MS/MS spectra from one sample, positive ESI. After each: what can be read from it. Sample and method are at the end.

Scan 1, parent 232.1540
[85.0289, 100] (C4H5O2+ (loss of C7H17NO2)) / [173.0808, 16] (C8H13O4+ (loss of C3H9N)) / [200.0607, 4]
[232.1540, 36] (precursor)
Result: Level 3: CAR 4:0 | C11H21NO4 | [M+H]+. It comes off at 1.1 min.

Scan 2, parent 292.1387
[84.0813, 5] (C5H10N+) / [85.0289, 24] (C4H5O2+) / [88.0397, 23] (C3H6NO2+)
[98.0967, 5] (C6H12N+ (loss of C6H10O7)) / [99.0444, 11] (C5H7O2+ (loss of C7H15NO5)) / [102.0918, 7] (C5H12NO+ (loss of C7H10O6))
[103.0391, 7] (C4H7O3+ (loss of C8H15NO4)) / [113.0348, 3] / [117.0547, 100] (C5H9O3+ (loss of C7H13NO4))
[130.0864, 17] (C6H12NO2+ (loss of C6H10O5)) / [132.0656, 3] / [144.1018, 65] (C7H14NO2+ (loss of C5H8O5))
[190.1078, 6] (C8H16NO4+ (loss of C4H6O3)) / [200.0926, 3] / [218.1022, 6] (C9H16NO5+ (loss of C3H6O2))
[228.1228, 14] (C11H18NO4+ (loss of CH2O2 + H2O)) / [246.1333, 32] (C11H20NO5+ (loss of CH2O2)) / [274.1273, 3]
[277.3320, 2] / [292.1388, 8] (precursor)
Result: C12H22NO7+; most likely C12H21NO7 as [M+H]+. No structure assigned. Likely class: Carboxylic acids and derivatives. (p = 0.84). It comes off at 1.1 min.

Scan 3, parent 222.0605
[84.9603, 4] / [95.0129, 9] (C5H3O2+ (loss of C2H9NO5)) / [97.0288, 42] (C5H5O2+ (loss of C2H7NO5))
[107.9732, 4] / [113.0235, 61] (C5H5O3+ (loss of C2H7NO4)) / [119.0489, 5]
[123.0077, 19] / [125.0233, 15] (C6H5O3+ (loss of CH7NO4)) / [141.0179, 35] (C6H5O4+ (loss of CH7NO3))
[143.0338, 67] (C6H7O4+ (loss of CH5NO3)) / [162.0550, 6] / [169.0129, 100] (C7H5O5+ (loss of 2 H2O + NH3))
[178.0865, 5] / [178.1225, 4] / [187.0237, 10] (C7H7O6+ (loss of H2O + NH3))
[190.0504, 15] / [195.0879, 4] / [222.0584, 20]
Result: C7H12NO7+; most likely C7H8O7 as [M+NH4]+. No structure assigned. (p = 0.97). It comes off at 1.1 min.

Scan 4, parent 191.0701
[77.0390, 2] (C6H5+ (loss of C5H6O3)) / [79.0547, 3] (C6H7+ (loss of C5H4O3)) / [91.0546, 3] (C7H7+ (loss of C4H4O3))
[95.0494, 4] (C6H7O+ (loss of C5H4O2)) / [103.0544, 5] (C8H7+ (loss of C3H4O3)) / [119.0855, 7] (C9H11+ (loss of C2O3))
[131.0490, 20] (C9H7O+ (loss of C2H4O2)) / [132.0569, 3] / [135.0803, 3] (C9H11O+ (loss of C2O2))
[149.0596, 3] (C9H9O2+ (loss of C2H2O)) / [159.0438, 100] (C10H7O2+ (loss of CH4O)) / [191.0699, 73] (precursor)
Result: Level 3: related to the [M+H-H2O]+ ion of Sinapyl alcohol, COc1cc(C=CCO)cc(OC)c1O, with -H2 (-2.0157 Da). Ion formula C11H11O3+. The formula is firmer than the structure. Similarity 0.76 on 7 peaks. It comes off at 1.1 min.

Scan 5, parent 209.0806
[79.0546, 2] / [84.9603, 6] / [91.0545, 5] (C7H7+ (loss of C4H6O4))
[93.0703, 13] (C7H9+ (loss of C4H4O4)) / [95.0497, 3] / [103.0545, 3]
[105.0701, 4] / [107.0493, 6] (C7H7O+ (loss of C4H6O3)) / [121.0649, 27] (C8H9O+ (loss of C3H4O3))
[131.0491, 16] (C9H7O+ (loss of C2H6O3)) / [133.0646, 3] / [134.0361, 5]
[135.0440, 13] (C8H7O2+ (loss of C3H6O2)) / [149.0596, 100] (C9H9O2+ (loss of C2H4O2)) / [159.0438, 13] (C10H7O2+ (loss of CH6O2))
[177.0544, 93] (C10H9O3+ (loss of CH4O)) / [191.0700, 15] (C11H11O3+ (loss of H2O)) / [195.0650, 36] (C10H11O4+ (loss of CH2))
[209.0807, 22] (precursor)
Result: The ion is C11H13O4+. (p = 1.00). It comes off at 1.2 min.

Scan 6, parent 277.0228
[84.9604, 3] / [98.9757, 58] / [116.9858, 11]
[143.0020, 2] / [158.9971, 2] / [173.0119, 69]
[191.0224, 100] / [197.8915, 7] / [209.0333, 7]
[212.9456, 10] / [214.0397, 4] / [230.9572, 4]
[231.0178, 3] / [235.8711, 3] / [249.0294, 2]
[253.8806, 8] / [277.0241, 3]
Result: No annotation. It comes off at 1.2 min.

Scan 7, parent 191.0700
[77.0390, 2] (C6H5+ (loss of C5H6O3)) / [79.0547, 3] (C6H7+ (loss of C5H4O3)) / [91.0546, 3] (C7H7+ (loss of C4H4O3))
[95.0495, 4] (C6H7O+ (loss of C5H4O2)) / [103.0544, 6] (C8H7+ (loss of C3H4O3)) / [119.0855, 7] (C9H11+ (loss of C2O3))
[131.0490, 19] (C9H7O+ (loss of C2H4O2)) / [132.0568, 3] / [135.0802, 3] (C9H11O+ (loss of C2O2))
[149.0595, 2] (C9H9O2+ (loss of C2H2O)) / [159.0438, 100] (C10H7O2+ (loss of CH4O)) / [191.0699, 72] (precursor)
Result: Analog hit: Sinapyl alcohol | COc1cc(C=CCO)cc(OC)c1O | [M+H-H2O]+ | delta -2.0157 | -H2. That gives C11H11O3+. The formula is firmer than the structure. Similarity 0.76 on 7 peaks. Possibly an in-source product of scan 5. It comes off at 1.2 min.

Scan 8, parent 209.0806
[79.0546, 2] / [84.9602, 5] / [91.0547, 5] (C7H7+ (loss of C4H6O4))
[93.0703, 15] (C7H9+ (loss of C4H4O4)) / [95.0494, 2] / [103.0543, 2]
[105.0700, 3] / [107.0494, 6] (C7H7O+ (loss of C4H6O3)) / [121.0649, 27] (C8H9O+ (loss of C3H4O3))
[131.0491, 16] (C9H7O+ (loss of C2H6O3)) / [133.0650, 3] / [134.0360, 3]
[135.0440, 13] (C8H7O2+ (loss of C3H6O2)) / [148.0515, 2] / [149.0595, 100] (C9H9O2+ (loss of C2H4O2))
[159.0439, 14] (C10H7O2+ (loss of CH6O2)) / [177.0544, 92] (C10H9O3+ (loss of CH4O)) / [191.0700, 16] (C11H11O3+ (loss of H2O))
[195.0651, 37] (C10H11O4+ (loss of CH2)) / [209.0807, 20] (precursor)
Result: The ion is C11H13O4+. (p = 1.00). It comes off at 1.2 min.

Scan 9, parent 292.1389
[85.0290, 7] (C4H5O2+) / [87.0447, 22] (C4H7O2+) / [96.0449, 8] (C5H6NO+ (loss of C7H16O6))
[98.0604, 19] (C5H8NO+ (loss of C7H14O6)) / [99.0444, 10] (C5H7O2+ (loss of C7H15NO5)) / [102.0916, 4] (C5H12NO+ (loss of C7H10O6))
[126.0550, 8] (C6H8NO2+ (loss of C6H14O5)) / [128.0708, 7] (C6H10NO2+ (loss of C6H12O5)) / [130.0863, 10] (C6H12NO2+ (loss of C6H10O5))
[132.0654, 40] (C5H10NO3+ (loss of C7H12O4)) / [140.0706, 7] (C7H10NO2+ (loss of C5H12O5)) / [144.1016, 7] (C7H14NO2+ (loss of C5H8O5))
[146.0811, 4] (C6H12NO3+ (loss of C6H10O4)) / [154.0857, 8] (C8H12NO2+ (loss of C4H10O5)) / [156.0652, 19] (C7H10NO3+ (loss of C5H12O4))
[158.0809, 19] (C7H12NO3+ (loss of C5H10O4)) / [172.0967, 11] (C8H14NO3+ (loss of C4H8O4)) / [182.0812, 4] (C9H12NO3+ (loss of C3H10O4))
[188.0917, 4] (C8H14NO4+ (loss of C4H8O3)) / [196.0965, 5] (C10H14NO3+ (loss of C2H8O4)) / [200.0918, 18] (C9H14NO4+ (loss of C3H8O3))
[206.1028, 11] (C8H16NO5+ (loss of C4H6O2)) / [214.1075, 6] (C10H16NO4+ (loss of C2H6O3)) / [218.1022, 100] (C9H16NO5+ (loss of C3H6O2))
[232.1183, 11] (C10H18NO5+ (loss of C2H4O2)) / [246.1340, 4] (C11H20NO5+ (loss of CH2O2)) / [274.1280, 21] (C12H20NO6+ (loss of H2O))
[292.1391, 48] (precursor)
Result: C12H22NO7+; most likely C12H21NO7 as [M+H]+. No structure assigned. Likely class: Carboxylic acids and derivatives. (p = 0.98). It comes off at 1.3 min.

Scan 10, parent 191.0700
[77.0391, 2] (C6H5+ (loss of C5H6O3)) / [79.0548, 3] (C6H7+ (loss of C5H4O3)) / [91.0546, 3] (C7H7+ (loss of C4H4O3))
[95.0495, 4] (C6H7O+ (loss of C5H4O2)) / [103.0544, 5] (C8H7+ (loss of C3H4O3)) / [119.0856, 7] (C9H11+ (loss of C2O3))
[131.0491, 20] (C9H7O+ (loss of C2H4O2)) / [132.0569, 3] / [135.0804, 3] (C9H11O+ (loss of C2O2))
[149.0596, 3] (C9H9O2+ (loss of C2H2O)) / [159.0439, 100] (C10H7O2+ (loss of CH4O)) / [191.0700, 72] (precursor)
Result: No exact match. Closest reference: Sinapyl alcohol, COc1cc(C=CCO)cc(OC)c1O ([M+H-H2O]+ 193.0859), shifted by -2.0157 (-H2). That gives C11H11O3+. The scaffold is a hypothesis. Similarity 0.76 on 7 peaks. Possibly an in-source product of scan 8. It comes off at 1.3 min.

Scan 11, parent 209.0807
[79.0547, 3] / [84.9602, 6] / [91.0546, 5] (C7H7+ (loss of C4H6O4))
[93.0703, 15] (C7H9+ (loss of C4H4O4)) / [95.0493, 3] / [103.0543, 3]
[105.0702, 3] / [107.0493, 7] (C7H7O+ (loss of C4H6O3)) / [121.0649, 28] (C8H9O+ (loss of C3H4O3))
[131.0491, 17] (C9H7O+ (loss of C2H6O3)) / [133.0650, 5] (C9H9O+ (loss of C2H4O3)) / [134.0362, 4]
[135.0440, 16] (C8H7O2+ (loss of C3H6O2)) / [149.0596, 100] (C9H9O2+ (loss of C2H4O2)) / [159.0439, 14] (C10H7O2+ (loss of CH6O2))
[177.0545, 97] (C10H9O3+ (loss of CH4O)) / [191.0700, 16] (C11H11O3+ (loss of H2O)) / [195.0651, 36] (C10H11O4+ (loss of CH2))
[209.0807, 22] (precursor)
Result: The ion is C11H13O4+. (p = 1.00). It comes off at 1.3 min.

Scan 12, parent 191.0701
[77.0390, 2] (C6H5+ (loss of C5H6O3)) / [79.0547, 3] (C6H7+ (loss of C5H4O3)) / [91.0546, 3] (C7H7+ (loss of C4H4O3))
[95.0495, 4] (C6H7O+ (loss of C5H4O2)) / [103.0545, 5] (C8H7+ (loss of C3H4O3)) / [119.0856, 7] (C9H11+ (loss of C2O3))
[131.0491, 21] (C9H7O+ (loss of C2H4O2)) / [132.0569, 3] / [135.0803, 2] (C9H11O+ (loss of C2O2))
[149.0595, 3] (C9H9O2+ (loss of C2H2O)) / [159.0438, 100] (C10H7O2+ (loss of CH4O)) / [191.0700, 72] (precursor)
Result: Level 3: related to the [M+H-H2O]+ ion of Sinapyl alcohol, COc1cc(C=CCO)cc(OC)c1O, with -H2 (-2.0157 Da). That gives C11H11O3+. Treat the relationship as a lead only. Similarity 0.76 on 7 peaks. Co-elutes with scan 11, which gives this ion as a fragment: possibly formed in the source. It comes off at 1.4 min.

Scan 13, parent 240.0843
[80.0972, 3] / [85.0291, 4] (C4H5O2+ (loss of C5H10NNaO3)) / [89.0601, 5] (C4H9O2+ (loss of C5H6NNaO3))
[113.0246, 4] / [142.0472, 27] (C4H9NNaO3+ (loss of C5H6O2)) / [169.0137, 6]
[181.0347, 3] / [191.8607, 3] / [195.1232, 11]
[205.9410, 3] / [240.0840, 100] (precursor)
Result: The ion is C9H15NNaO5+. Another ion of the same compound would help confirm this. (p = 0.96). It comes off at 1.4 min.

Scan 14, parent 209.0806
[84.9602, 6] / [91.0546, 5] (C7H7+ (loss of C4H6O4)) / [93.0703, 15] (C7H9+ (loss of C4H4O4))
[95.0498, 3] / [103.0545, 3] / [105.0700, 3]
[107.0494, 6] (C7H7O+ (loss of C4H6O3)) / [121.0649, 28] (C8H9O+ (loss of C3H4O3)) / [131.0491, 16] (C9H7O+ (loss of C2H6O3))
[133.0645, 3] / [134.0363, 3] / [135.0440, 13] (C8H7O2+ (loss of C3H6O2))
[148.0513, 2] / [149.0596, 100] (C9H9O2+ (loss of C2H4O2)) / [159.0440, 14] (C10H7O2+ (loss of CH6O2))
[177.0545, 89] (C10H9O3+ (loss of CH4O)) / [191.0703, 14] (C11H11O3+ (loss of H2O)) / [195.0651, 36] (C10H11O4+ (loss of CH2))
[209.0808, 21] (precursor)
Result: The ion is C11H13O4+. (p = 1.00). It comes off at 1.4 min.

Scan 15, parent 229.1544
[86.0969, 48] (C5H12N+ (loss of C6H9NO3)) / [116.0707, 100] (C5H10NO2+ (loss of C6H11NO)) / [229.1546, 11] (precursor)
Result: C11H21N2O3+; most likely C11H20N2O3 as [M+H]+. No structure assigned. Likely class: Carboxylic acids and derivatives. (p = 1.00). It comes off at 1.5 min.
Ranked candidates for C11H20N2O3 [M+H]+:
18% H-Ile-Pro-OH, CCC(C)C(N)C(=O)N1CCCC1C(=O)O
14% Leucylproline, CC(C)CC(N)C(=O)N1CCCC1C(=O)O
68% none of these

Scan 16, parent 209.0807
[84.9602, 6] / [91.0546, 6] (C7H7+ (loss of C4H6O4)) / [93.0703, 13] (C7H9+ (loss of C4H4O4))
[95.0495, 4] / [103.0544, 3] / [105.0704, 4] (C8H9+ (loss of C3H4O4))
[107.0493, 6] (C7H7O+ (loss of C4H6O3)) / [121.0649, 26] (C8H9O+ (loss of C3H4O3)) / [131.0492, 17] (C9H7O+ (loss of C2H6O3))
[133.0647, 4] (C9H9O+ (loss of C2H4O3)) / [134.0361, 3] / [135.0440, 13] (C8H7O2+ (loss of C3H6O2))
[148.0515, 3] / [149.0596, 100] (C9H9O2+ (loss of C2H4O2)) / [159.0439, 14] (C10H7O2+ (loss of CH6O2))
[177.0545, 91] (C10H9O3+ (loss of CH4O)) / [191.0703, 15] (C11H11O3+ (loss of H2O)) / [195.0651, 39] (C10H11O4+ (loss of CH2))
[209.0809, 19] (precursor)
Result: The ion is C11H13O4+. (p = 1.00). It comes off at 1.5 min.

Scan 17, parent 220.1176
[85.0652, 8] (C5H9O+ (loss of C4H9NO4)) / [90.0554, 100] (C3H8NO2+ (loss of C6H10O3)) / [95.0500, 5] (C6H7O+ (loss of C3H11NO4))
[98.0241, 9] (C4H4NO2+ (loss of C5H14O3)) / [103.0759, 6] (C5H11O2+ (piece *C(O)C(C)(C)CO)) / [105.0702, 4]
[113.0602, 3] (C6H9O2+ (loss of C3H9NO3)) / [116.0344, 17] (C4H6NO3+ (piece *C(=O)NCCC(=O)O)) / [124.0759, 15] (C7H10NO+ (loss of C2H8O4))
[142.0864, 10] (C7H12NO2+ (loss of C2H6O3)) / [145.9659, 5] / [149.9608, 4]
[160.0965, 4] (C7H14NO3+ (piece *CNC(=O)C(O)C(C)(C)CO)) / [166.0870, 6] (C9H12NO2+ (loss of 3 H2O)) / [174.1129, 6] (C8H16NO3+ (loss of CH2O2))
[178.0860, 2] / [184.0967, 29] (C9H14NO3+ (loss of 2 H2O)) / [196.9404, 3]
[202.1072, 44] (C9H16NO4+ (loss of H2O)) / [220.1167, 35] (precursor)
Result: Neutral formula C9H17NO5 ([M+H]+); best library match pantothenic acid, SMILES C(O)C(C)(C)C(O)C(=O)NCCC(=O)O. Regioisomers cannot be ruled out by MS2. Belongs to Organic oxygen compounds > Organooxygen compounds. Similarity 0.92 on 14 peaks. It comes off at 1.6 min.

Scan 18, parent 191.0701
[77.0391, 2] (C6H5+ (loss of C5H6O3)) / [79.0547, 3] (C6H7+ (loss of C5H4O3)) / [91.0546, 3] (C7H7+ (loss of C4H4O3))
[95.0495, 5] (C6H7O+ (loss of C5H4O2)) / [103.0545, 6] (C8H7+ (loss of C3H4O3)) / [119.0856, 7] (C9H11+ (loss of C2O3))
[131.0491, 20] (C9H7O+ (loss of C2H4O2)) / [132.0569, 3] / [135.0804, 2] (C9H11O+ (loss of C2O2))
[149.0596, 3] (C9H9O2+ (loss of C2H2O)) / [159.0438, 100] (C10H7O2+ (loss of CH4O)) / [191.0700, 73] (precursor)
Result: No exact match. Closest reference: Sinapyl alcohol, COc1cc(C=CCO)cc(OC)c1O ([M+H-H2O]+ 193.0859), shifted by -2.0157 (-H2). That gives C11H11O3+. The scaffold is a hypothesis. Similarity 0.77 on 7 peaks. It comes off at 1.6 min.

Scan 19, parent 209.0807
[84.9602, 7] / [91.0546, 6] (C7H7+ (loss of C4H6O4)) / [93.0703, 14] (C7H9+ (loss of C4H4O4))
[95.0498, 3] / [103.0546, 3] / [105.0700, 4]
[107.0495, 6] (C7H7O+ (loss of C4H6O3)) / [121.0649, 26] (C8H9O+ (loss of C3H4O3)) / [131.0490, 17] (C9H7O+ (loss of C2H6O3))
[133.0643, 3] / [134.0363, 3] / [135.0440, 15] (C8H7O2+ (loss of C3H6O2))
[148.0515, 2] / [149.0596, 100] (C9H9O2+ (loss of C2H4O2)) / [159.0441, 11] (C10H7O2+ (loss of CH6O2))
[177.0545, 91] (C10H9O3+ (loss of CH4O)) / [191.0701, 14] (C11H11O3+ (loss of H2O)) / [195.0652, 35] (C10H11O4+ (loss of CH2))
[209.0808, 20] (precursor)
Result: The ion is C11H13O4+. (p = 1.00). It comes off at 1.6 min.

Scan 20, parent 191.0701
[77.0391, 2] (C6H5+ (loss of C5H6O3)) / [79.0547, 3] (C6H7+ (loss of C5H4O3)) / [91.0546, 3] (C7H7+ (loss of C4H4O3))
[95.0496, 5] (C6H7O+ (loss of C5H4O2)) / [103.0545, 5] (C8H7+ (loss of C3H4O3)) / [119.0857, 8] (C9H11+ (loss of C2O3))
[131.0491, 20] (C9H7O+ (loss of C2H4O2)) / [132.0570, 3] / [135.0804, 3] (C9H11O+ (loss of C2O2))
[149.0596, 3] (C9H9O2+ (loss of C2H2O)) / [159.0439, 100] (C10H7O2+ (loss of CH4O)) / [191.0701, 72] (precursor)
Result: Level 3: related to the [M+H-H2O]+ ion of Sinapyl alcohol, COc1cc(C=CCO)cc(OC)c1O, with -H2 (-2.0157 Da). Ion formula C11H11O3+. The link is tentative. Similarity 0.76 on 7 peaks. It comes off at 1.7 min.

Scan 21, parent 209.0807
[84.9601, 6] / [91.0545, 5] (C7H7+ (loss of C4H6O4)) / [93.0703, 14] (C7H9+ (loss of C4H4O4))
[95.0495, 3] / [103.0544, 2] / [105.0702, 4]
[107.0495, 6] (C7H7O+ (loss of C4H6O3)) / [121.0649, 27] (C8H9O+ (loss of C3H4O3)) / [131.0493, 15] (C9H7O+ (loss of C2H6O3))
[133.0649, 3] / [134.0363, 3] / [135.0441, 13] (C8H7O2+ (loss of C3H6O2))
[148.0517, 2] / [149.0597, 100] (C9H9O2+ (loss of C2H4O2)) / [159.0440, 14] (C10H7O2+ (loss of CH6O2))
[177.0546, 97] (C10H9O3+ (loss of CH4O)) / [191.0702, 15] (C11H11O3+ (loss of H2O)) / [195.0653, 37] (C10H11O4+ (loss of CH2))
[209.0809, 19] (precursor)
Result: The ion is C11H13O4+. (p = 1.00). It comes off at 1.7 min.

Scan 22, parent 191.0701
[77.0391, 2] (C6H5+ (loss of C5H6O3)) / [79.0548, 3] (C6H7+ (loss of C5H4O3)) / [91.0546, 3] (C7H7+ (loss of C4H4O3))
[95.0495, 4] (C6H7O+ (loss of C5H4O2)) / [103.0545, 5] (C8H7+ (loss of C3H4O3)) / [119.0856, 7] (C9H11+ (loss of C2O3))
[131.0491, 21] (C9H7O+ (loss of C2H4O2)) / [132.0569, 3] / [135.0805, 2] (C9H11O+ (loss of C2O2))
[149.0596, 2] (C9H9O2+ (loss of C2H2O)) / [159.0439, 100] (C10H7O2+ (loss of CH4O)) / [191.0701, 70] (precursor)
Result: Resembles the [M+H-H2O]+ spectrum of Sinapyl alcohol (COc1cc(C=CCO)cc(OC)c1O, m/z 193.0859); the precursor differs by -H2. That gives C11H11O3+. The scaffold is a hypothesis. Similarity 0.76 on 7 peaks. Co-elutes with scan 21, which gives this ion as a fragment: possibly formed in the source. It comes off at 1.7 min.

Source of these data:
Species: Stachytarpheta cayennensis
Mass spectrometer: Q Exactive
Preparation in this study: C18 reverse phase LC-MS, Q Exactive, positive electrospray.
This injection: method: C18 reverse phase, positive mode, Q Exactive; latitude and longitude as deposited: 21.62 N, 158.02 W; extract: methanol-water (4:1); material: plant
Title: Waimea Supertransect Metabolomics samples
